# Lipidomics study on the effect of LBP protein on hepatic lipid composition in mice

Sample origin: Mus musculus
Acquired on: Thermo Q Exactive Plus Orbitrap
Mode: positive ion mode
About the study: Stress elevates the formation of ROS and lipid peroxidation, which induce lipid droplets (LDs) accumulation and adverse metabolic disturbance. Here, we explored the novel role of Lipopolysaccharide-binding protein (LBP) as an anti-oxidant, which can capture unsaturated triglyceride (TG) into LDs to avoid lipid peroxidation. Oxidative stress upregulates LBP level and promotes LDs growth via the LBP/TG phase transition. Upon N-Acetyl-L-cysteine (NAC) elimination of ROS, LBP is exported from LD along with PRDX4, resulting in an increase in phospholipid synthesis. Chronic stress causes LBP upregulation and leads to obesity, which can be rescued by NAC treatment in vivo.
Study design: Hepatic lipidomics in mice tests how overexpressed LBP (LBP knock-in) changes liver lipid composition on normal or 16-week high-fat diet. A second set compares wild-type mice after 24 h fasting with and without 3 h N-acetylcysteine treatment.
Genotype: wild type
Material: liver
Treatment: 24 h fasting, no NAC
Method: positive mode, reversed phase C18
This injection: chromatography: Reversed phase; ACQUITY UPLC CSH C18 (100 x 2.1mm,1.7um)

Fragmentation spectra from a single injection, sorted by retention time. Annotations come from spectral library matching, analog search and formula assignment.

{"title": 1, "selectedIonMz": 878.8138, "chargeState": "1+", "energy": 25, "rtS": 828, "peakList": [[579.5325, 1.00], [577.5174, 0.98, "C37H69O4+"], [605.5499, 0.71, "C39H73O4+"], [95.0857, 0.16, "C7H11+"], [109.1013, 0.11, "C8H13+"], [81.0703, 0.11, "C6H9+"], [578.5220, 0.09], [604.5367, 0.09], [97.1014, 0.09, "C7H13+"], [83.0860, 0.08, "C6H11+"]]}
Result: Lipid: TG 52:1 (C55H104O6, [M+NH4]+).

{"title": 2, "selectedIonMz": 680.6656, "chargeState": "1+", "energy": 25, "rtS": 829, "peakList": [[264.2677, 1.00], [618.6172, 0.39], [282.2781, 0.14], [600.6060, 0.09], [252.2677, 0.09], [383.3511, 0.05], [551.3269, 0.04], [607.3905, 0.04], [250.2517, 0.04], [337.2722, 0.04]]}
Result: No annotation.

{"title": 3, "selectedIonMz": 758.5681, "chargeState": "1+", "energy": 25, "rtS": 829, "peakList": [[184.0729, 1.00, "C5H15NO4P+"], [758.5671, 0.05, "precursor"], [86.0968, 0.03]]}
Result: [M+H]+ of PC 34:2, C42H80NO8P. (p = 0.99)

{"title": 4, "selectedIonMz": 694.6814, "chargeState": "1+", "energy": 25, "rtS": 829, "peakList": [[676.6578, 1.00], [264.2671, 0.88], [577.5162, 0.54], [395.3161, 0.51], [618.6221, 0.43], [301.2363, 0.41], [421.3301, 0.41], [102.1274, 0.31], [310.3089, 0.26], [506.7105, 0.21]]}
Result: No confident match or formula.

{"title": 5, "selectedIonMz": 806.5671, "chargeState": "1+", "energy": 25, "rtS": 829, "peakList": [[184.0728, 1.00, "C5H15NO4P+"], [806.5662, 0.05, "precursor"], [86.0968, 0.04, "C5H12N+"], [575.5018, 0.04], [124.9997, 0.02]]}
Result: [M+H]+ of PC 38:6, C46H80NO8P. (p = 0.96)

{"title": 6, "selectedIonMz": 662.6437, "chargeState": "1+", "energy": 25, "rtS": 830, "peakList": [[264.2679, 1.00, "C18H34N+"], [341.3042, 0.21, "C21H41O3+"], [262.2521, 0.19, "C18H32N+"], [644.6337, 0.11, "C43H82NO2+ (H2O lost)"], [282.2782, 0.11], [252.2680, 0.07, "C17H34N+"], [278.2841, 0.06, "C19H36N+"], [250.2524, 0.05, "C17H32N+"], [495.2660, 0.05], [287.2354, 0.04]]}
Result: Fragments are those of a ceramide. Mass fits Cer 18:1;O2/25:1, C43H83NO3, as [M+H]+.

{"title": 7, "selectedIonMz": 876.7984, "chargeState": "1+", "energy": 25, "rtS": 830, "peakList": [[577.5168, 1.00], [603.5332, 0.92, "C39H71O4+"], [579.5320, 0.55], [575.5018, 0.51, "C37H67O4+"], [95.0858, 0.19, "C7H11+"], [81.0703, 0.15, "C6H9+"], [109.1014, 0.11, "C8H13+"], [83.0860, 0.10, "C6H11+"], [576.5064, 0.09], [265.2513, 0.08]]}
Result: Lipid: TG 52:2 (C55H102O6, [M+NH4]+).

{"title": 8, "selectedIonMz": 650.6438, "chargeState": "1+", "energy": 25, "rtS": 831, "peakList": [[632.6334, 1.00, "C42H82NO2+ (H2O lost)"], [264.2680, 0.60, "C18H34N+"], [284.2939, 0.59, "C18H38NO+"], [650.6434, 0.37, "precursor"], [302.3044, 0.34, "C18H40NO2+"], [266.2836, 0.22, "C18H36N+"], [614.6239, 0.14, "C42H80NO+ (2 H2O lost)"], [282.2782, 0.13], [95.0859, 0.06, "C7H11+"], [265.2723, 0.05]]}
Result: Fragments are those of a ceramide. Mass fits Cer 18:1;O2/24:0, C42H83NO3, as [M+H]+.

{"title": 9, "selectedIonMz": 843.7278, "chargeState": "1+", "energy": 25, "rtS": 833, "peakList": [[184.0730, 1.00, "C5H15NO4P+"], [86.0966, 0.04], [124.9993, 0.03]]}
Result: Composition C49H100N2O6P+; not identified further. Class: Sphingolipids. (p = 0.98)

{"title": 10, "selectedIonMz": 848.7675, "chargeState": "1+", "energy": 25, "rtS": 833, "peakList": [[575.5022, 1.00, "C37H67O4+"], [184.0730, 0.57], [551.5022, 0.42, "C35H67O4+"], [549.4873, 0.17, "C35H65O4+"], [577.5151, 0.14], [95.0858, 0.14, "C7H11+"], [185.0764, 0.10], [81.0705, 0.10, "C6H9+"], [109.1008, 0.08, "C8H13+"], [239.0943, 0.08]]}
Result: Lipid: TG 50:2 (C53H98O6, [M+NH4]+).

{"title": 11, "selectedIonMz": 663.4524, "chargeState": "1+", "energy": 25, "rtS": 834, "peakList": [[495.2649, 1.00, "C30H40O4P+"], [551.3274, 0.65, "C34H48O4P+"], [607.3900, 0.38, "C38H56O4P+ (C4H8 lost)"], [439.2027, 0.20, "C26H32O4P+"], [264.2676, 0.11], [663.4569, 0.11, "precursor"], [265.2709, 0.08], [342.3078, 0.05], [341.3030, 0.05], [383.1383, 0.03]]}
Result: Tris(2,4-di-tert-butylphenyl)phosphate, C42H63O4P, [M+H]+, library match (level 2). SMILES CC(C)(C)c1ccc(OP(=O)(Oc2ccc(C(C)(C)C)cc2C(C)(C)C)Oc2ccc(C(C)(C)C)cc2C(C)(C)C)c(C(C)(C)C)c1

{"title": 12, "selectedIonMz": 836.6769, "chargeState": "1+", "energy": 25, "rtS": 834, "peakList": [[491.4085, 1.00, "C31H55O4+"], [651.5334, 0.99, "C43H71O4+"], [184.0730, 0.79], [81.0703, 0.41, "C6H9+"], [95.0858, 0.37, "C7H11+"], [539.4086, 0.34, "C35H55O4+"], [647.5016, 0.21, "C43H67O4+"], [836.6686, 0.21, "precursor"], [109.1014, 0.19, "C8H13+"], [93.0700, 0.19, "C7H9+"]]}
Result: [M+NH4]+ of TG 50:8, C53H86O6 (rule-based lipid annotation). Sum composition; the individual chains are not resolved.

{"title": 13, "selectedIonMz": 786.5993, "chargeState": "1+", "energy": 25, "rtS": 834, "peakList": [[184.0729, 1.00, "C5H15NO4P+"], [786.6031, 0.06, "precursor"], [489.3920, 0.05], [571.4716, 0.04], [517.4236, 0.04], [86.0968, 0.04], [491.4080, 0.03], [81.0703, 0.02]]}
Result: phosphatidylcholine; PC 36:2; C44H84NO8P; [M+H]+. Only the total of carbons and double bonds is known.

{"title": 14, "selectedIonMz": 648.6279, "chargeState": "1+", "energy": 25, "rtS": 835, "peakList": [[264.2678, 1.00, "C18H34N+"], [282.2784, 0.15, "C18H36NO+"], [630.6159, 0.15], [252.2672, 0.12], [262.2524, 0.11, "C18H32N+"], [280.2616, 0.06], [612.6041, 0.04], [301.2151, 0.04], [442.2942, 0.03], [264.2352, 0.03]]}
Result: Cer 18:1;O2/24:1, C42H81NO3, [M+H]+; ceramide by its class-specific fragments.

{"title": 15, "selectedIonMz": 383.3297, "chargeState": "1+", "energy": 25, "rtS": 835, "peakList": [[383.3297, 1.00, "precursor"], [81.0704, 0.04, "C6H9+"], [247.2416, 0.02, "C18H31+"], [365.3197, 0.02, "C27H41+ (H2O lost)"], [95.0856, 0.02, "C7H11+"], [135.1163, 0.01, "C10H15+"], [83.0858, 0.01, "C6H11+"], [157.1008, 0.01, "C12H13+"], [109.1019, 0.01, "C8H13+"], [163.1470, 0.01]]}
Result: Composition C27H43O+; not identified further. (p = 1.00)

{"title": 16, "selectedIonMz": 758.5681, "chargeState": "1+", "energy": 25, "rtS": 836, "peakList": [[184.0729, 1.00, "C5H15NO4P+"], [758.5688, 0.04, "precursor"], [86.0968, 0.04]]}
Result: [M+H]+ of PC 34:2, C42H80NO8P. (p = 0.99)

{"title": 17, "selectedIonMz": 888.7627, "chargeState": "1+", "energy": 25, "rtS": 836, "peakList": [[601.5184, 1.00, "C39H69O4+"], [589.4807, 0.73], [575.5012, 0.70], [597.4877, 0.70], [591.4963, 0.59], [261.2209, 0.58, "C18H29O+"], [853.7236, 0.50], [573.4871, 0.49, "C37H65O4+"], [95.0859, 0.48, "C7H11+"], [81.0703, 0.41, "C6H9+"]]}
Result: C55H102NO7+; most likely C55H98O7 as [M+NH4]+. No structure assigned. Class: Glycerolipids. (p = 0.95)

{"title": 18, "selectedIonMz": 624.6290, "chargeState": "1+", "energy": 25, "rtS": 836, "peakList": [[606.6175, 1.00, "C40H80NO2+ (H2O lost)"], [624.6271, 0.95, "precursor"], [284.2940, 0.74, "C18H38NO+"], [302.3049, 0.48, "C18H40NO2+"], [340.3567, 0.36, "C22H46NO+"], [266.2834, 0.32, "C18H36N+"], [588.6068, 0.13, "C40H78NO+ (2 H2O lost)"], [311.2932, 0.11], [95.0859, 0.10, "C7H11+"], [301.2126, 0.09]]}
Result: [M+H]+ of Cer 40:0;O2, C40H81NO3; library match, given at the level the spectrum supports.

{"title": 19, "selectedIonMz": 806.5676, "chargeState": "1+", "energy": 25, "rtS": 837, "peakList": [[184.0730, 1.00, "C5H15NO4P+"], [806.5634, 0.06, "precursor"], [86.0969, 0.04, "C5H12N+"], [124.9998, 0.03]]}
Result: [M+H]+ of PC 38:6, C46H80NO8P. (p = 0.97)

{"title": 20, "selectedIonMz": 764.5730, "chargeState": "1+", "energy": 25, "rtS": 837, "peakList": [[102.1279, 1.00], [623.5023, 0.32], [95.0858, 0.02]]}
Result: Unknown.

{"title": 21, "selectedIonMz": 810.5987, "chargeState": "1+", "energy": 25, "rtS": 838, "peakList": [[184.0730, 1.00, "C5H15NO4P+"], [810.6092, 0.06, "precursor"], [86.0968, 0.04], [465.3932, 0.04], [124.9996, 0.02]]}
Result: Lipid: PC 38:4 (C46H84NO8P, [M+H]+).

{"title": 22, "selectedIonMz": 636.6283, "chargeState": "1+", "energy": 25, "rtS": 838, "peakList": [[264.2679, 1.00, "C18H34N+"], [282.2781, 0.14], [250.2525, 0.12, "C17H32N+"], [618.6172, 0.11, "C41H80NO2+ (H2O lost)"], [252.2678, 0.10, "C17H34N+"], [600.6074, 0.03], [339.2886, 0.02]]}
Result: [M+H]+ of Cer 18:1;O2/23:0, C41H81NO3 (rule-based lipid annotation). Double-bond positions are not determined.

{"title": 23, "selectedIonMz": 878.8135, "chargeState": "1+", "energy": 25, "rtS": 839, "peakList": [[579.5323, 1.00], [577.5172, 0.98, "C37H69O4+"], [605.5496, 0.65, "C39H73O4+"], [95.0858, 0.15, "C7H11+"], [81.0693, 0.11, "C6H9+"], [109.1013, 0.10, "C8H13+"], [83.0849, 0.09, "C6H11+"], [239.2364, 0.08, "C16H31O+"], [578.5217, 0.08], [604.5360, 0.08]]}
Result: [M+NH4]+ of TG 52:1, C55H104O6 (rule-based lipid annotation).

{"title": 24, "selectedIonMz": 341.3040, "chargeState": "1+", "energy": 25, "rtS": 839, "peakList": [[341.3043, 1.00, "precursor"], [95.0859, 0.11, "C7H11+"], [85.1016, 0.10, "C6H13+"], [81.0704, 0.07, "C6H9+"], [109.1013, 0.06, "C8H13+"], [97.1015, 0.06, "C7H13+"], [83.0859, 0.05, "C6H11+"], [285.2784, 0.05, "C18H37O2+ (C3H4O lost)"], [123.1171, 0.03, "C9H15+"], [111.1170, 0.03, "C8H15+"]]}
Result: Composition C21H41O3+; not identified further. Possibly formed in the source. (p = 1.00)

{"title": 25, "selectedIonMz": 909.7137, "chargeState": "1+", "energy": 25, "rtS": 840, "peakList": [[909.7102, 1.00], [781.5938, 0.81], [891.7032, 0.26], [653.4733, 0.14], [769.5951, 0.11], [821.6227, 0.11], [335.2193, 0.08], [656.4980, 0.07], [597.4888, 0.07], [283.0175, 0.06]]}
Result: Unassigned.

{"title": 26, "selectedIonMz": 914.7781, "chargeState": "1+", "energy": 25, "rtS": 840, "peakList": [[599.5016, 1.00, "C39H67O4+"], [879.7410, 0.76, "C57H99O6+ (H2O + NH3 lost)"], [597.4867, 0.64, "C39H65O4+"], [601.5173, 0.61, "C39H69O4+"], [261.2209, 0.48, "C18H29O+"], [95.0858, 0.38, "C7H11+"], [81.0703, 0.35, "C6H9+"], [121.1011, 0.22, "C9H13+"], [135.1164, 0.20, "C10H15+"], [109.1011, 0.20, "C8H13+"]]}
Result: C57H104NO7+; most likely C57H100O7 as [M+NH4]+. No structure assigned. (p = 0.95)

{"title": 27, "selectedIonMz": 876.7984, "chargeState": "1+", "energy": 25, "rtS": 841, "peakList": [[577.5169, 1.00], [603.5328, 0.97, "C39H71O4+"], [579.5323, 0.64], [575.5021, 0.54, "C37H67O4+"], [95.0857, 0.19, "C7H11+"], [81.0703, 0.15, "C6H9+"], [109.1012, 0.13, "C8H13+"], [83.0859, 0.10, "C6H11+"], [97.1013, 0.08, "C7H13+"], [265.2516, 0.08]]}
Result: [M+NH4]+ of TG 52:2, C55H102O6 (rule-based lipid annotation). Sum composition; the individual chains are not resolved.

{"title": 28, "selectedIonMz": 815.6966, "chargeState": "1+", "energy": 25, "rtS": 841, "peakList": [[184.0728, 1.00, "C5H15NO4P+"], [86.0968, 0.04, "C5H12N+"], [124.9996, 0.02]]}
Result: [M+H]+ of SM 42:1;O2, C47H95N2O6P. (p = 0.92)

{"title": 29, "selectedIonMz": 758.5675, "chargeState": "1+", "energy": 25, "rtS": 842, "peakList": [[184.0728, 1.00, "C5H15NO4P+"], [758.5675, 0.04, "precursor"], [86.0967, 0.04]]}
Result: [M+H]+ of PC 34:2, C42H80NO8P. (p = 0.99)

{"title": 30, "selectedIonMz": 848.7683, "chargeState": "1+", "energy": 25, "rtS": 843, "peakList": [[575.5017, 1.00, "C37H67O4+"], [551.5018, 0.45, "C35H67O4+"], [184.0728, 0.29], [549.4859, 0.19], [95.0857, 0.14, "C7H11+"], [577.5155, 0.13], [81.0704, 0.09, "C6H9+"], [109.1014, 0.09, "C8H13+"], [239.2366, 0.08, "C16H31O+"], [123.1163, 0.06, "C9H15+"]]}
Result: Level 3: TG 50:2 | C53H98O6 | [M+NH4]+. Only the total of carbons and double bonds is known.

{"title": 31, "selectedIonMz": 806.5678, "chargeState": "1+", "energy": 25, "rtS": 844, "peakList": [[184.0730, 1.00, "C5H15NO4P+"], [806.5637, 0.05, "precursor"], [86.0968, 0.04, "C5H12N+"], [124.9997, 0.02]]}
Result: [M+H]+ of PC 38:6, C46H80NO8P. (p = 0.96)

{"title": 32, "selectedIonMz": 636.6288, "chargeState": "1+", "energy": 25, "rtS": 845, "peakList": [[264.2678, 1.00, "C18H34N+"], [339.2884, 0.17, "C21H39O3+"], [282.2784, 0.15, "C18H36NO+"], [337.2726, 0.14, "C21H37O3+"], [618.6172, 0.13, "C41H80NO2+ (H2O lost)"], [601.5176, 0.12], [250.2525, 0.11, "C17H32N+"], [252.2678, 0.09, "C17H34N+"], [600.6064, 0.04, "C41H78NO+ (2 H2O lost)"], [268.2629, 0.03]]}
Result: Level 3: Cer 18:1;O2/23:0 | C41H81NO3 | [M+H]+.

{"title": 33, "selectedIonMz": 786.6594, "chargeState": "1+", "energy": 25, "rtS": 845, "peakList": [[184.0729, 1.00], [489.3929, 0.29, "C31H53O4+"], [599.5023, 0.26, "C39H67O4+"], [95.0858, 0.05, "C7H11+"], [81.0703, 0.05, "C6H9+"], [86.0969, 0.04], [135.1166, 0.03], [263.2362, 0.03], [123.1168, 0.03], [109.1012, 0.03]]}
Result: Level 3: TG 46:5 | C49H84O6 | [M+NH4]+.

{"title": 34, "selectedIonMz": 618.6178, "chargeState": "1+", "energy": 25, "rtS": 845, "peakList": [[264.2678, 1.00, "C18H34N+"], [282.2784, 0.15, "C18H36NO+"], [618.6158, 0.12, "precursor"], [250.2524, 0.11, "C17H32N+"], [252.2678, 0.10], [600.6071, 0.07, "C41H78NO+ (H2O lost)"], [354.3714, 0.02]]}
Result: Level 3: Cer 18:1;O2/23:0 | C41H81NO3 | [M+H-H2O]+.

{"title": 35, "selectedIonMz": 906.8457, "chargeState": "1+", "energy": 25, "rtS": 846, "peakList": [[605.5493, 1.00, "C39H73O4+"], [607.5654, 0.78, "C39H75O4+"], [88.1123, 0.46, "C5H14N+"], [95.0856, 0.42, "C7H11+"], [577.5134, 0.39], [184.0729, 0.36, "C9H12O4+•"], [227.2069, 0.34], [81.0701, 0.33, "C6H9+"], [109.1008, 0.30, "C8H13+"], [604.5359, 0.26]]}
Result: Precursor ion composition C57H112NO6+; no structure assigned.

{"title": 36, "selectedIonMz": 650.6438, "chargeState": "1+", "energy": 25, "rtS": 847, "peakList": [[264.2679, 1.00, "C18H34N+"], [282.2784, 0.17, "C18H36NO+"], [632.6333, 0.12, "C42H82NO2+ (H2O lost)"], [252.2678, 0.10, "C17H34N+"], [614.6216, 0.04, "C42H80NO+ (2 H2O lost)"], [368.3902, 0.02]]}
Result: ceramide; Cer 18:1;O2/24:0; C42H83NO3; [M+H]+.

{"title": 37, "selectedIonMz": 663.4529, "chargeState": "1+", "energy": 25, "rtS": 847, "peakList": [[495.2649, 1.00, "C30H40O4P+"], [551.3273, 0.70, "C34H48O4P+"], [607.3902, 0.39, "C38H56O4P+ (C4H8 lost)"], [439.2025, 0.22, "C26H32O4P+"], [663.4585, 0.11, "precursor"], [341.3039, 0.05], [342.3076, 0.05], [383.1395, 0.03, "C22H24O4P+"]]}
Result: Neutral formula C42H63O4P ([M+H]+); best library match Tris(2,4-di-tert-butylphenyl)phosphate, SMILES CC(C)(C)c1ccc(OP(=O)(Oc2ccc(C(C)(C)C)cc2C(C)(C)C)Oc2ccc(C(C)(C)C)cc2C(C)(C)C)c(C(C)(C)C)c1.

{"title": 38, "selectedIonMz": 834.6000, "chargeState": "1+", "energy": 25, "rtS": 847, "peakList": [[184.0729, 1.00, "C5H15NO4P+"], [207.9977, 0.08], [86.0967, 0.05, "C5H12N+"], [301.2372, 0.04], [649.5115, 0.03], [124.9999, 0.02]]}
Result: [M+H]+ of PC 40:6, C48H84NO8P (rule-based lipid annotation).
